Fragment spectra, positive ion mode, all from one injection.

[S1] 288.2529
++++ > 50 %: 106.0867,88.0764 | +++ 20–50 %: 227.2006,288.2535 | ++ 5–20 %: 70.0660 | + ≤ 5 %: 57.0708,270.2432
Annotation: C16H33NO3, seen as [M+H]+. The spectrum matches Lauryl diethanolamide, CCCCCCCCCCCC(=O)N(CCO)CCO (MSI level 2). Branching and double-bond position are not determined by this spectrum. Compound class: Lipids and lipid-like molecules / Fatty Acyls. Observed at 243 s.
Peak assignments: 57.0708: C4H9+; 70.0660: C4H8N+; 88.0764: C4H10NO+; 106.0867: C4H12NO2+; 227.2006: C14H27O2+ (loss of C2H7NO); 270.2432: C16H32NO2+ (loss of H2O); 288.2535: precursor

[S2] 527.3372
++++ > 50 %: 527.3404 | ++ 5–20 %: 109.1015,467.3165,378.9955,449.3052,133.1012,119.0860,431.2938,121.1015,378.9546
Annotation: The ion is C32H47O6+. Observed at 247 s.
Chance of each structure for C32H46O6 [M+H]+: CC(=O)OC1CCC2(C)C3=CCC45C(=O)OC(C)(C6CCC(C)(C)O6)C4(O)CCC5(C)C3=CCC2C1(C)C, p=0.29; something else, p=0.71
Peak assignments: 109.1015: C8H13+; 119.0860: C9H11+; 467.3165: C30H43O4+ (loss of C2H4O2); 527.3404: precursor

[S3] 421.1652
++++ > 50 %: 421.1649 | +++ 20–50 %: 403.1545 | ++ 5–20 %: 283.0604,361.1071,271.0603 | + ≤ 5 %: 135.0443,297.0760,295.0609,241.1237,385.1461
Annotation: Ion C25H25O6+, likely [M+H]+ of C25H24O6; structure open. Likely class: Isoflavonoids. Observed at 242 s.
Peak assignments: 135.0443: C8H7O2+; 241.1237: C16H17O2+; 271.0603: C15H11O5+; 283.0604: C16H11O5+; 295.0609: C17H11O5+; 297.0760: C17H13O5+; 385.1461: C25H21O4+ (loss of 2 H2O); 403.1545: C25H23O5+ (loss of H2O); 421.1649: precursor

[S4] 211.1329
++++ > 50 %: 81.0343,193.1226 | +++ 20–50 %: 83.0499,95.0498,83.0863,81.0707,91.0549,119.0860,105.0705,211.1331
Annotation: The ion is C12H19O3+. Observed at 249 s.
Peak assignments: 81.0343: C5H5O+; 81.0707: C6H9+; 83.0499: C5H7O+; 83.0863: C6H11+; 91.0549: C7H7+; 95.0498: C6H7O+; 105.0705: C8H9+; 119.0860: C9H11+ (loss of C3H8O3); 193.1226: C12H17O2+ (loss of H2O); 211.1331: precursor

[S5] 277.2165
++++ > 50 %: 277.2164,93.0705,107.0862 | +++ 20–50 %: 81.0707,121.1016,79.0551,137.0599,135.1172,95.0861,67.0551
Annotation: The ion is C18H29O2+. Likely class: Fatty Acyls. Observed at 245 s.
Peak assignments: 67.0551: C5H7+; 79.0551: C6H7+; 81.0707: C6H9+; 93.0705: C7H9+; 95.0861: C7H11+; 107.0862: C8H11+; 135.1172: C10H15+; 137.0599: C8H9O2+; 277.2164: precursor

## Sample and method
Organism or sample type: Ficus racemosa
MS platform: Q Exactive
Preparation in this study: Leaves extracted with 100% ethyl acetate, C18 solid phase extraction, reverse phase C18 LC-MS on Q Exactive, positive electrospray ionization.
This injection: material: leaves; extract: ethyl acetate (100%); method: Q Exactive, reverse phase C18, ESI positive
Dataset: sdiv ecometabolomics toydataset
Keywords: ecometabolomics
MassIVE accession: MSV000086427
